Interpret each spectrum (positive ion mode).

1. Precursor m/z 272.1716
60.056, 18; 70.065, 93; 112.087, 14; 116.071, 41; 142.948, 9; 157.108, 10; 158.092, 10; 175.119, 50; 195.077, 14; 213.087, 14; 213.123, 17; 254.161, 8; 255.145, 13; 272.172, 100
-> C11H22N5O3+; most likely C11H21N5O3 as [M+H]+. No structure assigned. Class: Carboxylic acids and derivatives. (p = 0.94). Eluted at 16 s.
Peak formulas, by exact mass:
  70.065 C4H8N+
  112.087 C5H10N3+
  116.071 C5H10NO2+
  157.108 C6H13N4O+
  158.092 C6H12N3O2+
  175.119 C6H15N4O2+ loss of C5H7NO
  213.123 C10H17N2O3+ loss of CH5N3
  254.161 C11H20N5O2+ loss of H2O
  255.145 C11H19N4O3+ loss of NH3
  272.172 C11H22N5O3+ precursor
Candidates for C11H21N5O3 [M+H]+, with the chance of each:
  NC(N)=NCCCC(N)C(=O)N1CCCC1C(=O)O (0.40)
  Prolylarginine, N=C(N)NCCCC(NC(=O)C1CCCN1)C(=O)O (0.07)
  not listed (0.53)

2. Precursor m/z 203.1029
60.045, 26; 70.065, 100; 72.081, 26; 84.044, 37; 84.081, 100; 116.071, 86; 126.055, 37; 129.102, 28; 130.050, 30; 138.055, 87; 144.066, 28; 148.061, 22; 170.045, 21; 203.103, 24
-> Composition C8H15N2O4+; not identified further. Class: Carboxylic acids and derivatives. (p = 1.00). Eluted at 16 s.
Peak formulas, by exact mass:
  60.045 C2H6NO+
  70.065 C4H8N+
  72.081 C4H10N+
  84.044 C4H6NO+
  84.081 C5H10N+
  116.071 C5H10NO2+ loss of C3H5NO2
  126.055 C6H8NO2+ loss of C2H7NO2
  129.102 C6H13N2O+ loss of C2H2O3
  130.050 C5H8NO3+ loss of C3H7NO
  138.055 C7H8NO2+ loss of CH7NO2
  144.066 C6H10NO3+ loss of C2H5NO
  148.061 C5H10NO4+ loss of C3H5N
  203.103 C8H15N2O4+ precursor

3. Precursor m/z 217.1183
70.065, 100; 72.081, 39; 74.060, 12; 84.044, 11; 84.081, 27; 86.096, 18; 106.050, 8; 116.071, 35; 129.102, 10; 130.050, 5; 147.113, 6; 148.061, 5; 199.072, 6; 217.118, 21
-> C9H17N2O4+; most likely C9H16N2O4 as [M+H]+. No structure assigned. Class: Carboxylic acids and derivatives. (p = 0.99). Eluted at 17 s.
Peak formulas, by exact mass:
  70.065 C4H8N+
  72.081 C4H10N+
  74.060 C3H8NO+
  84.044 C4H6NO+
  84.081 C5H10N+
  86.096 C5H12N+
  106.050 C3H8NO3+
  116.071 C5H10NO2+
  129.102 C6H13N2O+ loss of C3H4O3
  130.050 C5H8NO3+ loss of C4H9NO
  147.113 C6H15N2O2+ loss of C3H2O2
  148.061 C5H10NO4+ loss of C4H7N
  217.118 C9H17N2O4+ precursor

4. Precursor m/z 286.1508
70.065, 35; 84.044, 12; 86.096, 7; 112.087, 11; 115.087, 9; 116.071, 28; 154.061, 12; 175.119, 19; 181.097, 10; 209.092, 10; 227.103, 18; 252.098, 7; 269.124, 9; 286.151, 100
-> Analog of Prolylarginine (N=C(N)NCCCC(NC(=O)C1CCCN1)C(=O)O); mass difference +13.9793, +O -H2. Formula C11H19N5O4, [M+H]+. The link is tentative. Eluted at 18 s.
Peak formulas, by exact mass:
  70.065 C4H8N+
  84.044 C4H6NO+
  112.087 C5H10N3+
  115.087 C5H11N2O+
  116.071 C5H10NO2+
  154.061 C6H8N3O2+
  175.119 C6H15N4O2+
  209.092 C10H13N2O3+ loss of CH7N3O
  227.103 C10H15N2O4+ loss of CH5N3
  269.124 C11H17N4O4+ loss of NH3
  286.151 C11H20N5O4+ precursor

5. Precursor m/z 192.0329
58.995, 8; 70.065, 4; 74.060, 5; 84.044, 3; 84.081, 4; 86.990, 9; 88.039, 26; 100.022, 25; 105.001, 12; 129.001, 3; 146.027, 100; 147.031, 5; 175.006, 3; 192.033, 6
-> Level 3: related to the [M+H]+ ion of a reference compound, O=C(O)CC(NCCS)C(=O)O, with -H2 (-2.0157 Da). So [M+H]+ of C6H9NO4S. Likely change: two fewer hydrogens (one more ring or double bond). The formula is firmer than the structure. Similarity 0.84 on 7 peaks. Eluted at 18 s.
Peak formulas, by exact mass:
  58.995 C2H3S+
  86.990 C3H3OS+
  88.039 C3H6NO2+
  100.022 C4H6NS+ loss of C2H4O4
  105.001 C3H5O2S+ loss of C3H5NO2
  129.001 C5H5O2S+ loss of CH5NO2
  146.027 C5H8NO2S+ loss of CH2O2
  192.033 C6H10NO4S+ precursor

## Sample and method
Source: Prevotella stercorea
Mass spectrometer: Q Exactive
Preparation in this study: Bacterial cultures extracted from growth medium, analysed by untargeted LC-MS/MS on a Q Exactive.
Treatment: no bile acids (control)
Strain: G000235885 | Leyella stercorea DSM 18206
Time: 72 h
Material: bacterial culture
Title: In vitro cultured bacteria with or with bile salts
